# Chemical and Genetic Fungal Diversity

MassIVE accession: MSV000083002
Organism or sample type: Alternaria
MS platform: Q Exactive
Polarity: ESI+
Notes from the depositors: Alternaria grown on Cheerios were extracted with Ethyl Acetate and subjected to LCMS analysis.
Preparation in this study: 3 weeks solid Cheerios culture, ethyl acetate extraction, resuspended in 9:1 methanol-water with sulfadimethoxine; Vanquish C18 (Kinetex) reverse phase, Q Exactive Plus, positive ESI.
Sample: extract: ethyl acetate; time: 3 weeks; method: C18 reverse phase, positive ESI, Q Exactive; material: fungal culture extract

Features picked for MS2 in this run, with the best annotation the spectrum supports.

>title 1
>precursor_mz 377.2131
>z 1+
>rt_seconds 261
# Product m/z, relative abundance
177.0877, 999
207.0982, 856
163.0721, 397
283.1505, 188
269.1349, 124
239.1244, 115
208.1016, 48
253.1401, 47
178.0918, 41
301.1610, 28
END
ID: [M+H]+ of C14H28N6O6; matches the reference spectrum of COCN(CO)c1nc(N(COC)COC)nc(N(COC)COC)n1.
Peaks:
  301.1610 = C11H21N6O4+ loss of C3H8O2
  283.1505 = C11H19N6O3+ loss of C3H10O3
  207.0982 = C8H11N6O+
  177.0877 = C7H9N6+
  163.0721 = C6H7N6+

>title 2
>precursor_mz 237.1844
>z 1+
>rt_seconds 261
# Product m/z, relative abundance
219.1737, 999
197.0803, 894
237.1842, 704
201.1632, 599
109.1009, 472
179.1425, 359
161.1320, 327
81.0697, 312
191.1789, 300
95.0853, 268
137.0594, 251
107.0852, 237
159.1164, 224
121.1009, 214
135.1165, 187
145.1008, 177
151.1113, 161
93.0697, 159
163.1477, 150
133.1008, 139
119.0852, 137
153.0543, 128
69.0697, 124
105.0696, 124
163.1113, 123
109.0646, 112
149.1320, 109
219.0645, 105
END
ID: The ion is C15H25O2+. (p = 1.00).
Peaks:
  237.1842 = C15H25O2+ precursor
  219.1737 = C15H23O+ loss of H2O
  201.1632 = C15H21+ loss of 2 H2O
  191.1789 = C14H23+ loss of CH2O2
  179.1425 = C12H19O+ loss of C3H6O
  163.1477 = C12H19+ loss of C3H6O2
  163.1113 = C11H15O+ loss of C4H10O
  161.1320 = C12H17+ loss of C3H8O2
  159.1164 = C12H15+ loss of C3H10O2
  151.1113 = C10H15O+ loss of C5H10O
  149.1320 = C11H17+ loss of C4H8O2
  137.0594 = C8H9O2+
  135.1165 = C10H15+
  133.1008 = C10H13+
  119.0852 = C9H11+
  109.1009 = C8H13+
  109.0646 = C7H9O+
  107.0852 = C8H11+
  105.0696 = C8H9+
  95.0853 = C7H11+
  93.0697 = C7H9+
  81.0697 = C6H9+
  69.0697 = C5H9+

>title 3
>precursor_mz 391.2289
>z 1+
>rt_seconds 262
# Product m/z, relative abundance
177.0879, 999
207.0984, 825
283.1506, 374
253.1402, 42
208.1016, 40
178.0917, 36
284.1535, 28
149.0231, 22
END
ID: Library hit: Hexa(methoxymethyl)melamine; C15H30N6O6; [M+H]+; COCN(COC)c1nc(N(COC)COC)nc(N(COC)COC)n1.
Peaks:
  207.0984 = C8H11N6O+
  177.0879 = C7H9N6+

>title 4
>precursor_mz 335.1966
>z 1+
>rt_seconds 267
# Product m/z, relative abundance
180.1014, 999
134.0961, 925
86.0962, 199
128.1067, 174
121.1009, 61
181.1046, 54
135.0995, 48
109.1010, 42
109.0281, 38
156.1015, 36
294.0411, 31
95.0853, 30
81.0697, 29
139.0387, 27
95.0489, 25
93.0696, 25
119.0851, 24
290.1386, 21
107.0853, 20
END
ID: Ion C18H27N2O4+, likely [M+H]+ of C18H26N2O4; structure open. (p = 0.98).
Chance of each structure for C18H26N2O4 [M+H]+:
  Simplicilliumtide H, CCC(C)C(NC(C)=O)C(=O)N(C)C(Cc1ccccc1)C(=O)O (0.24)
  CC(=O)NC(CC(C)C)C(=O)N(C)C(Cc1ccccc1)C(=O)O (in silico) (0.06)
  not listed (0.70)
Peaks:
  180.1014 = C10H14NO2+
  134.0961 = C9H12N+
  128.1067 = C7H14NO+
  109.1010 = C8H13+
  86.0962 = C5H12N+

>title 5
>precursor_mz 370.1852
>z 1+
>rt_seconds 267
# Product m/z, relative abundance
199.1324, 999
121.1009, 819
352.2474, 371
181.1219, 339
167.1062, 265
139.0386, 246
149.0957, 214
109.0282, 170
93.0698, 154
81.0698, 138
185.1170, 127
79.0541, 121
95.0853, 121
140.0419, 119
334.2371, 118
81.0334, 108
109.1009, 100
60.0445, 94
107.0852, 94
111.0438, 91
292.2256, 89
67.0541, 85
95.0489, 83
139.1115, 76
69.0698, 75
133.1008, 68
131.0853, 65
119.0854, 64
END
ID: Ion C18H28NO7+, likely [M+NH4]+ of C18H24O7; structure open. (p = 0.96).
Peaks:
  199.1324 = C11H19O3+
  185.1170 = C10H17O3+
  181.1219 = C11H17O2+
  167.1062 = C10H15O2+
  149.0957 = C10H13O+
  139.1115 = C9H15O+
  139.0386 = C7H7O3+
  133.1008 = C10H13+
  131.0853 = C10H11+
  119.0854 = C9H11+
  111.0438 = C6H7O2+
  109.1009 = C8H13+
  109.0282 = C6H5O2+
  107.0852 = C8H11+
  95.0853 = C7H11+
  95.0489 = C6H7O+
  93.0698 = C7H9+
  81.0698 = C6H9+
  81.0334 = C5H5O+
  79.0541 = C6H7+
  69.0698 = C5H9+
  67.0541 = C5H7+

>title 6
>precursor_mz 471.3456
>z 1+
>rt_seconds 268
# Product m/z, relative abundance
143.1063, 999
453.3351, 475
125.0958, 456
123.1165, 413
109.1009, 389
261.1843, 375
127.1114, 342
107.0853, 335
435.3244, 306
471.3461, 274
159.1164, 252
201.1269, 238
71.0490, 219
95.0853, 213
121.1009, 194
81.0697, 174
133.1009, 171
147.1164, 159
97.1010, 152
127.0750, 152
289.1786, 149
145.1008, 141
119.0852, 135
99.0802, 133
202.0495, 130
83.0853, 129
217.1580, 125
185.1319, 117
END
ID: The ion is C30H47O4+. (p = 1.00).
Peaks:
  471.3461 = C30H47O4+ precursor
  453.3351 = C30H45O3+ loss of H2O
  435.3244 = C30H43O2+ loss of 2 H2O
  289.1786 = C18H25O3+
  261.1843 = C17H25O2+
  217.1580 = C15H21O+
  201.1269 = C14H17O+
  185.1319 = C14H17+
  159.1164 = C12H15+
  147.1164 = C11H15+
  145.1008 = C11H13+
  143.1063 = C8H15O2+
  133.1009 = C10H13+
  127.1114 = C8H15O+
  127.0750 = C7H11O2+
  125.0958 = C8H13O+
  123.1165 = C9H15+
  119.0852 = C9H11+
  109.1009 = C8H13+
  107.0853 = C8H11+
  99.0802 = C6H11O+
  97.1010 = C7H13+
  95.0853 = C7H11+
  83.0853 = C6H11+
  81.0697 = C6H9+
  71.0490 = C4H7O+

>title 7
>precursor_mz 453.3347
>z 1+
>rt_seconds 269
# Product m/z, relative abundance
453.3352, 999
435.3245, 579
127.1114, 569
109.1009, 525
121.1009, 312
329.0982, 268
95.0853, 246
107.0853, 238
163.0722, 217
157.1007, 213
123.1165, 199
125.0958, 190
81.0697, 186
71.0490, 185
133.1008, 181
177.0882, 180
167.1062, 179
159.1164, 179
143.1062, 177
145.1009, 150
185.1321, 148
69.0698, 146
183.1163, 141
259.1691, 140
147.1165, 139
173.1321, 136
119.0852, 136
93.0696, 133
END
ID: The ion is C30H45O3+. (p = 1.00) May be an in-source fragment of 6.
Peaks:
  453.3352 = C30H45O3+ precursor
  435.3245 = C30H43O2+ loss of H2O
  259.1691 = C17H23O2+
  185.1321 = C14H17+
  183.1163 = C14H15+
  173.1321 = C13H17+
  167.1062 = C10H15O2+
  159.1164 = C12H15+
  157.1007 = C12H13+
  147.1165 = C11H15+
  145.1009 = C11H13+
  143.1062 = C8H15O2+
  133.1008 = C10H13+
  127.1114 = C8H15O+
  125.0958 = C8H13O+
  123.1165 = C9H15+
  119.0852 = C9H11+
  109.1009 = C8H13+
  107.0853 = C8H11+
  95.0853 = C7H11+
  93.0696 = C7H9+
  81.0697 = C6H9+
  71.0490 = C4H7O+
  69.0698 = C5H9+

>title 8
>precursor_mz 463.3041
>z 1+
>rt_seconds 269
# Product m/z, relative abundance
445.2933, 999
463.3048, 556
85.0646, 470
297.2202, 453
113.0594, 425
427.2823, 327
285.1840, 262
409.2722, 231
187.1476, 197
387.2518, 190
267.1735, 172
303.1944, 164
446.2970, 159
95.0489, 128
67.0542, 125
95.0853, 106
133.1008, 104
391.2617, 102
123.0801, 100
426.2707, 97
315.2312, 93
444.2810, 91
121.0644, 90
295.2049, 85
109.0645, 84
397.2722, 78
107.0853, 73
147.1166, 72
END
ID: The ion is C27H43O6+. Likely class: Steroids and steroid derivatives. (p = 1.00).
Peaks:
  463.3048 = C27H43O6+ precursor
  445.2933 = C27H41O5+ loss of H2O
  427.2823 = C27H39O4+ loss of 2 H2O
  409.2722 = C27H37O3+ loss of 3 H2O
  397.2722 = C26H37O3+ loss of CH6O3
  391.2617 = C27H35O2+ loss of H8O4
  387.2518 = C24H35O4+ loss of C3H8O2
  315.2312 = C21H31O2+
  303.1944 = C19H27O3+
  297.2202 = C21H29O+
  285.1840 = C19H25O2+
  187.1476 = C14H19+
  147.1166 = C11H15+
  133.1008 = C10H13+
  123.0801 = C8H11O+
  121.0644 = C8H9O+
  113.0594 = C6H9O2+
  109.0645 = C7H9O+
  107.0853 = C8H11+
  95.0853 = C7H11+
  95.0489 = C6H7O+
  85.0646 = C5H9O+
  67.0542 = C5H7+

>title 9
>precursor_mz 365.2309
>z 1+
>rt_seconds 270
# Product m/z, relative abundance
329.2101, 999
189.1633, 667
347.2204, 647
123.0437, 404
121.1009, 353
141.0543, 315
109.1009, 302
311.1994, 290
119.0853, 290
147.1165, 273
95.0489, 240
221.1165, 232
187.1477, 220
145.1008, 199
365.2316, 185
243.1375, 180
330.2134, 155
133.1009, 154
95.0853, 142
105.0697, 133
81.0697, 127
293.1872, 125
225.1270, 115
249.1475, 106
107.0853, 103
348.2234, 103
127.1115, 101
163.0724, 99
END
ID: The ion is C21H33O5+. (p = 1.00).
Peaks:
  365.2316 = C21H33O5+ precursor
  347.2204 = C21H31O4+ loss of H2O
  329.2101 = C21H29O3+ loss of 2 H2O
  311.1994 = C21H27O2+ loss of 3 H2O
  249.1475 = C15H21O3+
  221.1165 = C13H17O3+
  189.1633 = C14H21+
  187.1477 = C14H19+
  147.1165 = C11H15+
  145.1008 = C11H13+
  141.0543 = C7H9O3+
  133.1009 = C10H13+
  127.1115 = C8H15O+
  123.0437 = C7H7O2+
  119.0853 = C9H11+
  109.1009 = C8H13+
  107.0853 = C8H11+
  105.0697 = C8H9+
  95.0853 = C7H11+
  95.0489 = C6H7O+
  81.0697 = C6H9+

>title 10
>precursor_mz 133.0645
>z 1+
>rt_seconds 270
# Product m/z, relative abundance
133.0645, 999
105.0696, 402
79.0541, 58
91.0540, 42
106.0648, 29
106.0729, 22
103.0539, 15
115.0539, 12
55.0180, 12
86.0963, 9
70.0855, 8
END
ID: The ion is C9H9O+. (p = 1.00).
Peaks:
  133.0645 = C9H9O+ precursor
  105.0696 = C8H9+ loss of CO
  91.0540 = C7H7+ loss of C2H2O
  79.0541 = C6H7+ loss of C3H2O

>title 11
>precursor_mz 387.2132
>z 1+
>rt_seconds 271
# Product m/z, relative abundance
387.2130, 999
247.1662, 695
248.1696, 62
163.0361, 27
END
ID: Ion C21H32NaO5+, likely [M+Na]+ of C21H32O5; structure open. (p = 0.98).
Chance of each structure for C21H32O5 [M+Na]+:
  Talarolutin B, CC1CC(=O)C2=C(O1)OC1(C)CCC3C(C)(C)C(O)CC(O)C3(C)C1C2 (0.22)
  Tricycloalternarene 6a, CC(CCC(O)C(C)(C)O)C1=CCC2(C)OC3=C(CC12)C(=O)CCC3O (0.11)
  Tricycloalternarene E, CC(CO)CCCC(C)C1=CCC2(C)OC3=C(CC12O)C(=O)C(O)CC3 (0.11)
  Tricycloalternarene 6b, CC(CCC(O)C(C)(C)O)C1=CCC2(C)OC3=C(CC12)C(=O)C(O)CC3 (0.08)
  not listed (0.48)
Peaks:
  387.2130 = C21H32NaO5+ precursor
  247.1662 = C14H24NaO2+

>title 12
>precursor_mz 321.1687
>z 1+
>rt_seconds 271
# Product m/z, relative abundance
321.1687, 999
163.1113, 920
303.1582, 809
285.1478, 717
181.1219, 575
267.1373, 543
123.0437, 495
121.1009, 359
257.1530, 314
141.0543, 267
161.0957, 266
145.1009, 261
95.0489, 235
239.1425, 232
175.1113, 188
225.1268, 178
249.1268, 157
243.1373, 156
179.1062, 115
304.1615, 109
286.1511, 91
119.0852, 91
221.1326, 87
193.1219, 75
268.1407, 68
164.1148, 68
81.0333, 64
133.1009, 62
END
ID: Ion C18H25O5+, likely [M+H]+ of C18H24O5; structure open. (p = 0.97).
Chance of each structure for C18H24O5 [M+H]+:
  CC12CCC3C(CCC4(O)C(O)C(=O)C=CC34O)C1CCC2=O (0.04)
  Tricycloalternarene L, CC(CCC(=O)O)C1=CCC2(C)OC3=C(CC12)C(=O)CCC3O (0.03)
  Tricycloalternarene a, CC(CCC(=O)O)C1=CCC2(C)OC3=C(CC12)C(=O)C(O)CC3 (0.03)
  not listed (0.90)
Peaks:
  321.1687 = C18H25O5+ precursor
  303.1582 = C18H23O4+ loss of H2O
  285.1478 = C18H21O3+ loss of 2 H2O
  267.1373 = C18H19O2+ loss of 3 H2O
  257.1530 = C17H21O2+ loss of CH2O2 + H2O
  249.1268 = C18H17O+ loss of H8O4
  243.1373 = C16H19O2+ loss of C2H6O3
  239.1425 = C17H19O+ loss of CH6O4
  225.1268 = C16H17O+ loss of C2H8O4
  221.1326 = C17H17+
  193.1219 = C12H17O2+
  181.1219 = C11H17O2+
  179.1062 = C11H15O2+
  175.1113 = C12H15O+
  163.1113 = C11H15O+
  161.0957 = C11H13O+
  145.1009 = C11H13+
  141.0543 = C7H9O3+
  133.1009 = C10H13+
  123.0437 = C7H7O2+
  119.0852 = C9H11+
  95.0489 = C6H7O+
  81.0333 = C5H5O+

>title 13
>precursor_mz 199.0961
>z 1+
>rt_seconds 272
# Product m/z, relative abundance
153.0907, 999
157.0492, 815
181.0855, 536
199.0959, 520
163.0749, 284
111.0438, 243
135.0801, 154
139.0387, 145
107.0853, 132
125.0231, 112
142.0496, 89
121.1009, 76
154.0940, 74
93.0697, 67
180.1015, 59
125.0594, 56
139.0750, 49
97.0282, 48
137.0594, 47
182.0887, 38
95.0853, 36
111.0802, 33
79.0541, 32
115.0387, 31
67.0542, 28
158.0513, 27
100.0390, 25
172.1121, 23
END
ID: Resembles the [M+H]+ spectrum of Frequentin (CCCC=CC=CC1CC(O)C(O)C(=O)C1C=O, m/z 253.1434); the precursor differs by -C4H6. Likely C10H14O4, observed as [M+H]+. The formula is firmer than the structure.
Peaks:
  199.0959 = C10H15O4+ precursor
  181.0855 = C10H13O3+ loss of H2O
  163.0749 = C10H11O2+ loss of 2 H2O
  157.0492 = C7H9O4+ loss of C3H6
  153.0907 = C9H13O2+ loss of CH2O2
  139.0750 = C8H11O2+ loss of C2H4O2
  139.0387 = C7H7O3+ loss of C3H8O
  135.0801 = C9H11O+ loss of CH2O2 + H2O
  125.0594 = C7H9O2+ loss of C3H6O2
  111.0438 = C6H7O2+ loss of C4H8O2
  107.0853 = C8H11+ loss of C2H4O4
  97.0282 = C5H5O2+
  93.0697 = C7H9+
  79.0541 = C6H7+
  67.0542 = C5H7+

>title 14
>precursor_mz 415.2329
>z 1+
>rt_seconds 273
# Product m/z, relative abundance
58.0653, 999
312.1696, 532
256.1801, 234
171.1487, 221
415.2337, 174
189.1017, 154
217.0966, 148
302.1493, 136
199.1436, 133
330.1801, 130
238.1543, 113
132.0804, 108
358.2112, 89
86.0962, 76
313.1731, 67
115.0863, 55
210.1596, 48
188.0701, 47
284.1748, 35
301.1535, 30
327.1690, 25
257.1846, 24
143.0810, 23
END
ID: [M+H]+ of Tentoxin (C22H30N4O4); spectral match. CC(C)CC1NC(=O)C(C)N(C)C(=O)CNC(=O)C(=Cc2ccccc2)N(C)C1=O Regioisomers cannot be ruled out by MS2.
Peaks:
  415.2337 = C22H31N4O4+ precursor
  358.2112 = C20H28N3O3+ loss of C2H3NO
  330.1801 = C18H24N3O3+ loss of C4H7NO
  327.1690 = C19H23N2O3+ loss of C3H8N2O
  312.1696 = C18H22N3O2+
  302.1493 = C16H20N3O3+
  301.1535 = C17H21N2O3+
  284.1748 = C17H22N3O+
  256.1801 = C16H22N3+
  238.1543 = C12H20N3O2+
  217.0966 = C12H13N2O2+
  210.1596 = C11H20N3O+
  199.1436 = C10H19N2O2+
  189.1017 = C11H13N2O+
  188.0701 = C11H10NO2+
  171.1487 = C9H19N2O+
  143.0810 = C6H11N2O2+
  132.0804 = C9H10N+
  115.0863 = C5H11N2O+
  86.0962 = C5H12N+
  58.0653 = C3H8N+

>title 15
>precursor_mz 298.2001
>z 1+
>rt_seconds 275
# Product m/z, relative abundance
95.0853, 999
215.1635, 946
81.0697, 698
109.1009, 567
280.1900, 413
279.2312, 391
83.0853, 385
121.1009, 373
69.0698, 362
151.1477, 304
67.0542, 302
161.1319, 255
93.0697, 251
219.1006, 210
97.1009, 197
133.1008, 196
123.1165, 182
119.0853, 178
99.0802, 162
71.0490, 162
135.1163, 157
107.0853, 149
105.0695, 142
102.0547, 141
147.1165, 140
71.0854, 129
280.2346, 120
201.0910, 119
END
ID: The ion is C16H28NO4+. (p = 0.99).
Peaks:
  280.1900 = C16H26NO3+ loss of H2O
  215.1635 = C12H23O3+ loss of C4H5NO
  161.1319 = C12H17+
  151.1477 = C11H19+
  147.1165 = C11H15+
  135.1163 = C10H15+
  133.1008 = C10H13+
  123.1165 = C9H15+
  119.0853 = C9H11+
  109.1009 = C8H13+
  107.0853 = C8H11+
  105.0695 = C8H9+
  102.0547 = C4H8NO2+
  99.0802 = C6H11O+
  97.1009 = C7H13+
  95.0853 = C7H11+
  93.0697 = C7H9+
  83.0853 = C6H11+
  81.0697 = C6H9+
  71.0854 = C5H11+
  71.0490 = C4H7O+
  69.0698 = C5H9+
  67.0542 = C5H7+

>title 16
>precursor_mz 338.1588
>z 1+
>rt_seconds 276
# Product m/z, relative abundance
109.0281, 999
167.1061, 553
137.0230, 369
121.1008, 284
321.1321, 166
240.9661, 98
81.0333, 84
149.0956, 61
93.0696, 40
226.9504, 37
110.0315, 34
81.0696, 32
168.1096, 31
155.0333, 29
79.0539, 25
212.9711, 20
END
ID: Ion C17H24NO6+, likely [M+NH4]+ of C17H20O6; structure open. (p = 0.99).
Peaks:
  321.1321 = C17H21O6+ loss of NH3
  167.1061 = C10H15O2+
  149.0956 = C10H13O+
  137.0230 = C7H5O3+
  109.0281 = C6H5O2+
  93.0696 = C7H9+
  81.0333 = C5H5O+

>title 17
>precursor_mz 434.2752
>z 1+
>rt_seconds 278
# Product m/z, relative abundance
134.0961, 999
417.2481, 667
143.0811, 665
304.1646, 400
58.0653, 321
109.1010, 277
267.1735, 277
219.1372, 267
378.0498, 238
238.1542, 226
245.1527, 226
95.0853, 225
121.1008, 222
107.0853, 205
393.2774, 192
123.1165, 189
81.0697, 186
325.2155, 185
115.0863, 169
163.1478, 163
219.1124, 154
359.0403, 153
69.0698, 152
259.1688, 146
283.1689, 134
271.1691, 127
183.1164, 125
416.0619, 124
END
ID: Ion C22H36N5O4+, likely [M+NH4]+ of C22H32N4O4; structure open. (p = 0.91).
Peaks:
  417.2481 = C22H33N4O4+ loss of NH3
  304.1646 = C16H22N3O3+
  283.1689 = C19H23O2+
  271.1691 = C18H23O2+
  267.1735 = C19H23O+
  259.1688 = C17H23O2+
  245.1527 = C16H21O2+
  238.1542 = C12H20N3O2+
  219.1372 = C14H19O2+
  219.1124 = C12H15N2O2+
  183.1164 = C14H15+
  163.1478 = C12H19+
  143.0811 = C6H11N2O2+
  134.0961 = C9H12N+
  123.1165 = C9H15+
  115.0863 = C5H11N2O+
  109.1010 = C8H13+
  107.0853 = C8H11+
  95.0853 = C7H11+
  81.0697 = C6H9+
  69.0698 = C5H9+
  58.0653 = C3H8N+

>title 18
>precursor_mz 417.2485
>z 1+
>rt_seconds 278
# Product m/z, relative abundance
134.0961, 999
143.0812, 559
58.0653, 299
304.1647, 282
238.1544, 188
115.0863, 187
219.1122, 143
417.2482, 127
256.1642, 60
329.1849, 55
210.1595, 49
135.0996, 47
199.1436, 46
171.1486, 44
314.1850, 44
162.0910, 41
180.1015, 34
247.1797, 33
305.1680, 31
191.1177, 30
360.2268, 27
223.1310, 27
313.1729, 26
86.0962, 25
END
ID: Ion C22H33N4O4+, likely [M+H]+ of C22H32N4O4; structure open. (p = 1.00).
Chance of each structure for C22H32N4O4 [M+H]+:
  CC(C)CC1N=C(O)C(C)N(C)C(=O)CN=C(O)C(Cc2ccccc2)N(C)C1=O (0.14)
  CC(C)CC1NC(=O)C(Cc2ccccc2)N(C)C(=O)CNC(=O)C(C)N(C)C1=O (in silico) (0.03)
  not listed (0.83)
Peaks:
  417.2482 = C22H33N4O4+ precursor
  329.1849 = C19H25N2O3+ loss of C3H8N2O
  314.1850 = C18H24N3O2+
  304.1647 = C16H22N3O3+
  256.1642 = C12H22N3O3+
  238.1544 = C12H20N3O2+
  219.1122 = C12H15N2O2+
  210.1595 = C11H20N3O+
  199.1436 = C10H19N2O2+
  171.1486 = C9H19N2O+
  162.0910 = C10H12NO+
  143.0812 = C6H11N2O2+
  134.0961 = C9H12N+
  115.0863 = C5H11N2O+
  58.0653 = C3H8N+

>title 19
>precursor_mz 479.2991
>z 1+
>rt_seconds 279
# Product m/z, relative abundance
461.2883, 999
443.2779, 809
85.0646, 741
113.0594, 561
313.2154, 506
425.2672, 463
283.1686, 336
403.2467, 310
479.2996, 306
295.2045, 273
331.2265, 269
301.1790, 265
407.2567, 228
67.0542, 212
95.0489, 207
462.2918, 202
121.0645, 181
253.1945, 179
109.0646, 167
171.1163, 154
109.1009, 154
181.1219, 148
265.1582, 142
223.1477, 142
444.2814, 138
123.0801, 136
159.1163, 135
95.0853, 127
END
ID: The ion is C27H43O7+. Likely class: Steroids and steroid derivatives. (p = 1.00).
Peaks:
  479.2996 = C27H43O7+ precursor
  461.2883 = C27H41O6+ loss of H2O
  443.2779 = C27H39O5+ loss of 2 H2O
  425.2672 = C27H37O4+ loss of 3 H2O
  407.2567 = C27H35O3+ loss of H8O4
  403.2467 = C24H35O5+ loss of C3H8O2
  331.2265 = C21H31O3+
  313.2154 = C21H29O2+
  301.1790 = C19H25O3+
  253.1945 = C19H25+
  223.1477 = C17H19+
  181.1219 = C11H17O2+
  171.1163 = C13H15+
  159.1163 = C12H15+
  123.0801 = C8H11O+
  121.0645 = C8H9O+
  113.0594 = C6H9O2+
  109.1009 = C8H13+
  109.0646 = C7H9O+
  95.0853 = C7H11+
  95.0489 = C6H7O+
  85.0646 = C5H9O+
  67.0542 = C5H7+

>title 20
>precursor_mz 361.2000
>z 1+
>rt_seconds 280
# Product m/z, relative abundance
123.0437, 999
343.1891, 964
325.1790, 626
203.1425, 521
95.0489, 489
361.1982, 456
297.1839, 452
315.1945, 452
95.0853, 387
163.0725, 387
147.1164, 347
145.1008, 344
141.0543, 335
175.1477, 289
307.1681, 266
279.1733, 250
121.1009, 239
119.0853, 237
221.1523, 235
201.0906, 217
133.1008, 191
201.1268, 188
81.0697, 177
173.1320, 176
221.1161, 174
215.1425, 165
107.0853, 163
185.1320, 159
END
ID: The ion is C21H29O5+. (p = 1.00).
Peaks:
  361.1982 = C21H29O5+ precursor
  343.1891 = C21H27O4+ loss of H2O
  325.1790 = C21H25O3+ loss of 2 H2O
  315.1945 = C20H27O3+ loss of CH2O2
  307.1681 = C21H23O2+ loss of 3 H2O
  297.1839 = C20H25O2+ loss of CH2O2 + H2O
  279.1733 = C20H23O+ loss of CH6O4
  221.1523 = C14H21O2+
  221.1161 = C13H17O3+
  215.1425 = C15H19O+
  203.1425 = C14H19O+
  201.1268 = C14H17O+
  201.0906 = C13H13O2+
  185.1320 = C14H17+
  175.1477 = C13H19+
  173.1320 = C13H17+
  147.1164 = C11H15+
  145.1008 = C11H13+
  141.0543 = C7H9O3+
  133.1008 = C10H13+
  123.0437 = C7H7O2+
  119.0853 = C9H11+
  107.0853 = C8H11+
  95.0853 = C7H11+
  95.0489 = C6H7O+
  81.0697 = C6H9+

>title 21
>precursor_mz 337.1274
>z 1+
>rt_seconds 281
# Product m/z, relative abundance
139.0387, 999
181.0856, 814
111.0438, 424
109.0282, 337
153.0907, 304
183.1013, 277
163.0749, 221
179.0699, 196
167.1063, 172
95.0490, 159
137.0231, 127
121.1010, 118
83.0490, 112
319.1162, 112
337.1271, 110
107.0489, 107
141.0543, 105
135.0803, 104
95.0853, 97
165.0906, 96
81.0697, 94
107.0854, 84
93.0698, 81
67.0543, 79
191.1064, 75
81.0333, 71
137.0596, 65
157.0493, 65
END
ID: The ion is C17H21O7+. (p = 0.91).
Peaks:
  337.1271 = C17H21O7+ precursor
  319.1162 = C17H19O6+ loss of H2O
  191.1064 = C12H15O2+
  183.1013 = C10H15O3+
  181.0856 = C10H13O3+
  179.0699 = C10H11O3+
  167.1063 = C10H15O2+
  165.0906 = C10H13O2+
  163.0749 = C10H11O2+
  157.0493 = C7H9O4+
  153.0907 = C9H13O2+
  141.0543 = C7H9O3+
  139.0387 = C7H7O3+
  137.0596 = C8H9O2+
  137.0231 = C7H5O3+
  135.0803 = C9H11O+
  111.0438 = C6H7O2+
  109.0282 = C6H5O2+
  107.0854 = C8H11+
  107.0489 = C7H7O+
  95.0853 = C7H11+
  95.0490 = C6H7O+
  93.0698 = C7H9+
  83.0490 = C5H7O+
  81.0697 = C6H9+
  81.0333 = C5H5O+
  67.0543 = C5H7+

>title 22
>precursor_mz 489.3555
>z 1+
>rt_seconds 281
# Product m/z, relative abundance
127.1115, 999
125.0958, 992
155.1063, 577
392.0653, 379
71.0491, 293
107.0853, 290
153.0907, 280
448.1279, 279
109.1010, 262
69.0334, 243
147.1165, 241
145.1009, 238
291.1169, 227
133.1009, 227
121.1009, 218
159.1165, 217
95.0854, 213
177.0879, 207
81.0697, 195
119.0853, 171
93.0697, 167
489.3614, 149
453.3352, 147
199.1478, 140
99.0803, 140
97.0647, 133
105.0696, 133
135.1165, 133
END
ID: The ion is C30H49O5+. (p = 1.00).
Peaks:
  489.3614 = C30H49O5+ precursor
  453.3352 = C30H45O3+ loss of 2 H2O
  199.1478 = C15H19+
  159.1165 = C12H15+
  155.1063 = C9H15O2+
  153.0907 = C9H13O2+
  147.1165 = C11H15+
  145.1009 = C11H13+
  135.1165 = C10H15+
  133.1009 = C10H13+
  127.1115 = C8H15O+
  125.0958 = C8H13O+
  119.0853 = C9H11+
  109.1010 = C8H13+
  107.0853 = C8H11+
  105.0696 = C8H9+
  99.0803 = C6H11O+
  97.0647 = C6H9O+
  95.0854 = C7H11+
  93.0697 = C7H9+
  81.0697 = C6H9+
  71.0491 = C4H7O+
  69.0334 = C4H5O+
